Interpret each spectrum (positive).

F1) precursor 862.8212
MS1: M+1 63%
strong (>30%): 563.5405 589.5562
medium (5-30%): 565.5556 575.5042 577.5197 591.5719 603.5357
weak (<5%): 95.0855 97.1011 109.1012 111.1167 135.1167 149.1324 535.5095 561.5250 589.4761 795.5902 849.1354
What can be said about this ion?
Best ion formula, uncertain: C55H108NO5+. RT 821 s. CE 35.
Peak assignments: m/z 563.5405 C37H71O3+ | m/z 565.5556 C37H73O3+ | m/z 577.5197 C37H69O4+ | m/z 589.5562 C39H73O3+ | m/z 591.5719 C39H75O3+

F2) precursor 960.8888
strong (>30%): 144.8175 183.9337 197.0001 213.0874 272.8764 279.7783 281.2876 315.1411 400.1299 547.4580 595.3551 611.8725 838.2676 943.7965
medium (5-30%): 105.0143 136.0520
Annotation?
Not annotated. RT 822 s. CE 35.

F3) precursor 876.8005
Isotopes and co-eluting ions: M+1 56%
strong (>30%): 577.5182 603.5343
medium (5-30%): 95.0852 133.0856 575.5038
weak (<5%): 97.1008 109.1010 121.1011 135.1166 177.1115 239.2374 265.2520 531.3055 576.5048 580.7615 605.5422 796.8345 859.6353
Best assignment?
Lipid: TG 52:2 (C55H102O6, [M+NH4]+). Only the total of carbons and double bonds is known. RT 822 s. CE 35.
Peak assignments: m/z 95.0852 C7H11+ | m/z 575.5038 C37H67O4+ | m/z 577.5182 C37H69O4+ | m/z 603.5343 C39H71O4+

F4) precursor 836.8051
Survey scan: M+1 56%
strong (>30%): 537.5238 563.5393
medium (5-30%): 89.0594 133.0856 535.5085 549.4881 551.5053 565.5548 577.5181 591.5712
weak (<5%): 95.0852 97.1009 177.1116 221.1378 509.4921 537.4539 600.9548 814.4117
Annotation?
Best ion formula, uncertain: C53H106NO5+. RT 823 s. CE 35.
Peak assignments: m/z 95.0852 C7H11+ | m/z 535.5085 C35H67O3+ | m/z 537.5238 C35H69O3+ | m/z 563.5393 C37H71O3+ | m/z 565.5548 C37H73O3+ | m/z 591.5712 C39H75O3+

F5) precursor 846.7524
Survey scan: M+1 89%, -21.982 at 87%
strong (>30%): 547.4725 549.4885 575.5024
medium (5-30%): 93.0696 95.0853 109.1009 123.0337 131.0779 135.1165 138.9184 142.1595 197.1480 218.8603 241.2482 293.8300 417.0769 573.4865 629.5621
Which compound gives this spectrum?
The ion is C53H100NO6+. Likely class: Glycerolipids. RT 823 s. CE 35.
Peak assignments: m/z 93.0696 C7H9+ | m/z 95.0853 C7H11+ | m/z 109.1009 C8H13+ | m/z 135.1165 C10H15+ | m/z 547.4725 C35H63O4+ | m/z 549.4885 C35H65O4+ | m/z 573.4865 C37H65O4+ | m/z 575.5024 C37H67O4+

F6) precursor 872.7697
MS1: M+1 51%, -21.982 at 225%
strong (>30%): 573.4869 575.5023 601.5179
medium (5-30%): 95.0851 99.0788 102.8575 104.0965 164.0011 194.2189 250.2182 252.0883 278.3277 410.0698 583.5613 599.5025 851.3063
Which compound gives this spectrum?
Best ion formula, uncertain: C55H102NO6+. RT 823 s. CE 35.
Peak assignments: m/z 95.0851 C7H11+ | m/z 573.4869 C37H65O4+ | m/z 575.5023 C37H67O4+ | m/z 599.5025 C39H67O4+ | m/z 601.5179 C39H69O4+

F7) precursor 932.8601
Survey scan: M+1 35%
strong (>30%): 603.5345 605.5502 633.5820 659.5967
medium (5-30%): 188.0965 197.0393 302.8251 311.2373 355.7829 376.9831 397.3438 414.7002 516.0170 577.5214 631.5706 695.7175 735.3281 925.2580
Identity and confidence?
[M+NH4]+ of TG 56:2, C59H110O6 (rule-based lipid annotation). RT 823 s. CE 35.
Peak assignments: m/z 311.2373 C22H31O+ | m/z 603.5345 C39H71O4+ | m/z 605.5502 C39H73O4+ | m/z 633.5820 C41H77O4+ | m/z 659.5967 C43H79O4+

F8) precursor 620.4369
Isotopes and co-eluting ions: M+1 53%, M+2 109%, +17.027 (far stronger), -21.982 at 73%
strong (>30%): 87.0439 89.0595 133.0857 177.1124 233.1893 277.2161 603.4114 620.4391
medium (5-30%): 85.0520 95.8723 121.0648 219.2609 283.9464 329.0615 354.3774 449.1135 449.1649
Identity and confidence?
The ion is C32H62NO10+. RT 823 s. CE 35.
Peak assignments: m/z 87.0439 C4H7O2+ | m/z 89.0595 C4H9O2+ | m/z 121.0648 C8H9O+ | m/z 133.0857 C6H13O3+ | m/z 177.1124 C8H17O4+ | m/z 233.1893 C16H25O+ | m/z 277.2161 C18H29O2+ | m/z 603.4114 C32H59O10+ (NH3 lost) | m/z 620.4391 precursor

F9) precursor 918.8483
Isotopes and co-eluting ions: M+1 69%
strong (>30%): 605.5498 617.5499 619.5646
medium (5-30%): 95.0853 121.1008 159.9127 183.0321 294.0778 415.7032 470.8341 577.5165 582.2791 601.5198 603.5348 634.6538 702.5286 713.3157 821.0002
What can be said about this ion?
[M+NH4]+ of TG 55:2, C58H108O6 (rule-based lipid annotation). Only the total of carbons and double bonds is known. RT 824 s. CE 35.
Peak assignments: m/z 95.0853 C7H11+ | m/z 121.1008 C9H13+ | m/z 577.5165 C37H69O4+ | m/z 603.5348 C39H71O4+ | m/z 605.5498 C39H73O4+ | m/z 617.5499 C40H73O4+ | m/z 619.5646 C40H75O4+

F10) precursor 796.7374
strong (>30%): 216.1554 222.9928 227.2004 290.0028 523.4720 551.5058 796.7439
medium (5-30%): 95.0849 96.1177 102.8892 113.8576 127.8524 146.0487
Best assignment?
Lipid: TG 46:0 (C49H94O6, [M+NH4]+). RT 824 s. CE 35.
Peak assignments: m/z 95.0849 C7H11+ | m/z 227.2004 C14H27O2+ | m/z 523.4720 C33H63O4+ | m/z 796.7439 precursor

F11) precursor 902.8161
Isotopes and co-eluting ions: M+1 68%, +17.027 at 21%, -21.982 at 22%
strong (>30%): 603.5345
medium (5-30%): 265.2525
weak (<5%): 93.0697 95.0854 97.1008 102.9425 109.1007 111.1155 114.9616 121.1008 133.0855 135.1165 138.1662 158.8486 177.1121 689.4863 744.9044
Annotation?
[M+NH4]+ of TG 54:3, C57H104O6 (rule-based lipid annotation). RT 824 s. CE 35.
Peak assignments: m/z 95.0854 C7H11+ | m/z 135.1165 C10H15+ | m/z 265.2525 C18H33O+ | m/z 603.5345 C39H71O4+

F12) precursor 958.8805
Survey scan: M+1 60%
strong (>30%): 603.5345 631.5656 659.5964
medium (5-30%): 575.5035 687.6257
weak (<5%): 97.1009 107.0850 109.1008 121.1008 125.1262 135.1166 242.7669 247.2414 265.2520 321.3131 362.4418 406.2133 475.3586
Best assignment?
Lipid: TG 58:3 (C61H112O6, [M+NH4]+). Only the total of carbons and double bonds is known. RT 825 s. CE 35.
Peak assignments: m/z 109.1008 C8H13+ | m/z 135.1166 C10H15+ | m/z 575.5035 C37H67O4+ | m/z 603.5345 C39H71O4+ | m/z 631.5656 C41H75O4+ | m/z 659.5964 C43H79O4+ | m/z 687.6257 C45H83O4+

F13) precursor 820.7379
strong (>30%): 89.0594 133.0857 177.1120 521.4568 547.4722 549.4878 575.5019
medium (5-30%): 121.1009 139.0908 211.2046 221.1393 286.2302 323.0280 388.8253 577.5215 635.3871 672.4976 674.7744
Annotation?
Ion C51H98NO6+, likely [M+NH4]+ of C51H94O6; structure open. Likely class: Glycerolipids. RT 825 s. CE 35.
Peak assignments: m/z 121.1009 C9H13+ | m/z 211.2046 C14H27O+ | m/z 521.4568 C33H61O4+ | m/z 547.4722 C35H63O4+ | m/z 549.4878 C35H65O4+ | m/z 575.5019 C37H67O4+

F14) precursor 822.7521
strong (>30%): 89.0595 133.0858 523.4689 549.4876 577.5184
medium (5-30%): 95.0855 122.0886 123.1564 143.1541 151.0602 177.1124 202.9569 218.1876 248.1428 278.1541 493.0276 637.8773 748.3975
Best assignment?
triacylglycerol; TG 48:1; C51H96O6; [M+NH4]+. RT 825 s. CE 35.
Peak assignments: m/z 95.0855 C7H11+ | m/z 151.0602 C5H11O5+ | m/z 523.4689 C33H63O4+ | m/z 549.4876 C35H65O4+ | m/z 577.5184 C37H69O4+

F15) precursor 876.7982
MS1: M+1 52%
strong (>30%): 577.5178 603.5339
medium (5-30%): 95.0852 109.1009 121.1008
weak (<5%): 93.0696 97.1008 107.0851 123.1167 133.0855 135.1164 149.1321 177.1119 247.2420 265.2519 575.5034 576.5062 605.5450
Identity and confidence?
triacylglycerol; TG 52:2; C55H102O6; [M+NH4]+. RT 825 s. CE 35.
Peak assignments: m/z 95.0852 C7H11+ | m/z 97.1008 C7H13+ | m/z 109.1009 C8H13+ | m/z 121.1008 C9H13+ | m/z 135.1164 C10H15+ | m/z 577.5178 C37H69O4+ | m/z 603.5339 C39H71O4+

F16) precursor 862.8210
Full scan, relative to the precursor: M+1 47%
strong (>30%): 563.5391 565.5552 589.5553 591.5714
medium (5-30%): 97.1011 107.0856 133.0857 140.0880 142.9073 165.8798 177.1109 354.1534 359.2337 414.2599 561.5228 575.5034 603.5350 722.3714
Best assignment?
Best ion formula, uncertain: C55H108NO5+. RT 826 s. CE 35.
Peak assignments: m/z 97.1011 C7H13+ | m/z 107.0856 C8H11+ | m/z 561.5228 C37H69O3+ | m/z 563.5391 C37H71O3+ | m/z 565.5552 C37H73O3+ | m/z 589.5553 C39H73O3+ | m/z 591.5714 C39H75O3+

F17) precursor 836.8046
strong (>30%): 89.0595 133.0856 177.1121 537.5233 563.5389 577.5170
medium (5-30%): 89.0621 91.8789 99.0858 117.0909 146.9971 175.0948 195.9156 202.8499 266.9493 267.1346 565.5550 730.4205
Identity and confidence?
Ion C53H106NO5+, likely [M+NH4]+ of C53H102O5; structure open. Likely class: Glycerolipids. RT 826 s. CE 35.
Peak assignments: m/z 117.0909 C6H13O2+ | m/z 537.5233 C35H69O3+ | m/z 563.5389 C37H71O3+ | m/z 565.5550 C37H73O3+

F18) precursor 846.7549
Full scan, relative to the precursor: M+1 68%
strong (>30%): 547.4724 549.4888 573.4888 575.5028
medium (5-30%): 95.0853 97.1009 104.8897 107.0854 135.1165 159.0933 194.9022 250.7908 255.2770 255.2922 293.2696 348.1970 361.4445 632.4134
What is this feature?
triacylglycerol; TG 50:3; C53H96O6; [M+NH4]+. Only the total of carbons and double bonds is known. RT 826 s. CE 35.
Peak assignments: m/z 95.0853 C7H11+ | m/z 97.1009 C7H13+ | m/z 107.0854 C8H11+ | m/z 135.1165 C10H15+ | m/z 547.4724 C35H63O4+ | m/z 573.4888 C37H65O4+ | m/z 575.5028 C37H67O4+

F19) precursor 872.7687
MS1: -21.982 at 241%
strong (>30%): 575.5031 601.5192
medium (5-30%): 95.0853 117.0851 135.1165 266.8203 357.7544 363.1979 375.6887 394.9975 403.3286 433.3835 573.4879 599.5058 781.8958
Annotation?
Best ion formula, uncertain: C55H102NO6+. RT 826 s. CE 35.
Peak assignments: m/z 95.0853 C7H11+ | m/z 135.1165 C10H15+ | m/z 433.3835 C32H49+ | m/z 573.4879 C37H65O4+ | m/z 575.5031 C37H67O4+ | m/z 601.5192 C39H69O4+

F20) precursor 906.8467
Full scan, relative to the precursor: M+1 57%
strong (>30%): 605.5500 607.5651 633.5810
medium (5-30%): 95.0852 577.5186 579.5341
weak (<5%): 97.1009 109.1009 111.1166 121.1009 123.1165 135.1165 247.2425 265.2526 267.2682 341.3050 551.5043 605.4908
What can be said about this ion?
Level 3: TG 54:1 | C57H108O6 | [M+NH4]+. Sum composition; the individual chains are not resolved. RT 827 s. CE 35.
Peak assignments: m/z 95.0852 C7H11+ | m/z 109.1009 C8H13+ | m/z 577.5186 C37H69O4+ | m/z 579.5341 C37H71O4+ | m/z 605.5500 C39H73O4+ | m/z 607.5651 C39H75O4+ | m/z 633.5810 C41H77O4+

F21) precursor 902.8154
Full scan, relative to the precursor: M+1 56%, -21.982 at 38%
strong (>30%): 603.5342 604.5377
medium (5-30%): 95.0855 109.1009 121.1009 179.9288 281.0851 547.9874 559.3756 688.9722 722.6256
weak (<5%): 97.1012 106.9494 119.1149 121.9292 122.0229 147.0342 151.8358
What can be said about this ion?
Lipid: TG 54:3 (C57H104O6, [M+NH4]+). RT 827 s. CE 35.
Peak assignments: m/z 95.0855 C7H11+ | m/z 109.1009 C8H13+ | m/z 121.1009 C9H13+ | m/z 122.0229 C6H4NO2+ | m/z 603.5342 C39H71O4+ | m/z 722.6256 C44H84NO6+

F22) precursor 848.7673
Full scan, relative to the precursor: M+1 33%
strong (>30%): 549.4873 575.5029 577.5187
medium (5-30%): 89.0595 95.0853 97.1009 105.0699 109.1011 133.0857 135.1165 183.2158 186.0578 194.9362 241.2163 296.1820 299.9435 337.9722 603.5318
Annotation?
[M+NH4]+ of TG 50:2, C53H98O6 (rule-based lipid annotation). Sum composition; the individual chains are not resolved. RT 828 s. CE 35.
Peak assignments: m/z 95.0853 C7H11+ | m/z 97.1009 C7H13+ | m/z 105.0699 C8H9+ | m/z 109.1011 C8H13+ | m/z 135.1165 C10H15+ | m/z 241.2163 C15H29O2+ | m/z 549.4873 C35H65O4+ | m/z 575.5029 C37H67O4+ | m/z 577.5187 C37H69O4+ | m/z 603.5318 C39H71O4+

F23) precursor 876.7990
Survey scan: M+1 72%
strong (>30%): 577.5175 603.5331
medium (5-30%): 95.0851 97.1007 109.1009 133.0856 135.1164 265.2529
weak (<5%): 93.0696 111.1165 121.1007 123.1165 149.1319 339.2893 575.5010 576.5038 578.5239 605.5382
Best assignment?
Level 3: TG 52:2 | C55H102O6 | [M+NH4]+. Sum composition; the individual chains are not resolved. RT 828 s. CE 35.
Peak assignments: m/z 95.0851 C7H11+ | m/z 97.1007 C7H13+ | m/z 109.1009 C8H13+ | m/z 135.1164 C10H15+ | m/z 265.2529 C18H33O+ | m/z 577.5175 C37H69O4+ | m/z 603.5331 C39H71O4+

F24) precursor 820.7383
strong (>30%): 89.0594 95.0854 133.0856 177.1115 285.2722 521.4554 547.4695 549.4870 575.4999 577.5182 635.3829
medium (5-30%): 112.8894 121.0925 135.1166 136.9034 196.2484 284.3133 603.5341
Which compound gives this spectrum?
Ion C51H98NO6+, likely [M+NH4]+ of C51H94O6; structure open. Likely class: Glycerolipids. RT 829 s. CE 35.
Peak assignments: m/z 95.0854 C7H11+ | m/z 135.1166 C10H15+ | m/z 521.4554 C33H61O4+ | m/z 547.4695 C35H63O4+ | m/z 549.4870 C35H65O4+ | m/z 575.4999 C37H67O4+ | m/z 577.5182 C37H69O4+ | m/z 603.5341 C39H71O4+

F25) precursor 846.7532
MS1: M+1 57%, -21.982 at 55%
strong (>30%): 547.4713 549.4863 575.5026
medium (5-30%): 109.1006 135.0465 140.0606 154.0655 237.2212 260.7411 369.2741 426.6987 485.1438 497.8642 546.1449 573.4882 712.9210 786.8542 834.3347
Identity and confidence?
[M+NH4]+ of TG 50:3, C53H96O6 (rule-based lipid annotation). Sum composition; the individual chains are not resolved. RT 829 s. CE 35.
Peak assignments: m/z 109.1006 C8H13+ | m/z 154.0655 C11H8N+ | m/z 237.2212 C16H29O+ | m/z 547.4713 C35H63O4+ | m/z 549.4863 C35H65O4+ | m/z 573.4882 C37H65O4+ | m/z 575.5026 C37H67O4+

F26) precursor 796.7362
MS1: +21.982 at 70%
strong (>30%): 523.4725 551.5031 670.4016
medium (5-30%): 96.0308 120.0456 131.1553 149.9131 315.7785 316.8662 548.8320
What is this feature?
[M+NH4]+ of TG 46:0, C49H94O6 (rule-based lipid annotation). RT 830 s. CE 35.
Peak assignments: m/z 523.4725 C33H63O4+ | m/z 551.5031 C35H67O4+

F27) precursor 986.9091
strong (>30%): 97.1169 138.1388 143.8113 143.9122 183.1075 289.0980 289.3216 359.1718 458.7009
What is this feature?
No annotation. RT 831 s. CE 35.

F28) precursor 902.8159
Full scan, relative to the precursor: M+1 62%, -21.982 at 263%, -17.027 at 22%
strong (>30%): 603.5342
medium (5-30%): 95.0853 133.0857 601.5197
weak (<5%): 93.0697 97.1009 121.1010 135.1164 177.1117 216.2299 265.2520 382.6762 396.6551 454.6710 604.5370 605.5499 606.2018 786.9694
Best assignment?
Best ion formula, uncertain: C57H108NO6+. RT 831 s. CE 35.
Peak assignments: m/z 95.0853 C7H11+ | m/z 121.1010 C9H13+ | m/z 265.2520 C18H33O+ | m/z 601.5197 C39H69O4+ | m/z 603.5342 C39H71O4+

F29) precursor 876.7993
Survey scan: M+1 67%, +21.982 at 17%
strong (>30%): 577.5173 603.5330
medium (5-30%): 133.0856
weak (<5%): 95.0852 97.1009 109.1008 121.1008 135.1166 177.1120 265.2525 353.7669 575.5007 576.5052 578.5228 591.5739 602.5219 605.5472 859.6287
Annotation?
Level 3: TG 52:2 | C55H102O6 | [M+NH4]+. Only the total of carbons and double bonds is known. RT 831 s. CE 35.
Peak assignments: m/z 95.0852 C7H11+ | m/z 577.5173 C37H69O4+ | m/z 603.5330 C39H71O4+ | m/z 605.5472 C39H73O4+

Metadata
Organism or sample type: Homo sapiens
Instrument: Obitrap ID-X Tribrid
Method: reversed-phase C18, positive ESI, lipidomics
Material: tibial bone
Decomposition stage: Fresh
Time: 2-10 days (fresh, pre-placement)
Clinical group: deceased body donor
Data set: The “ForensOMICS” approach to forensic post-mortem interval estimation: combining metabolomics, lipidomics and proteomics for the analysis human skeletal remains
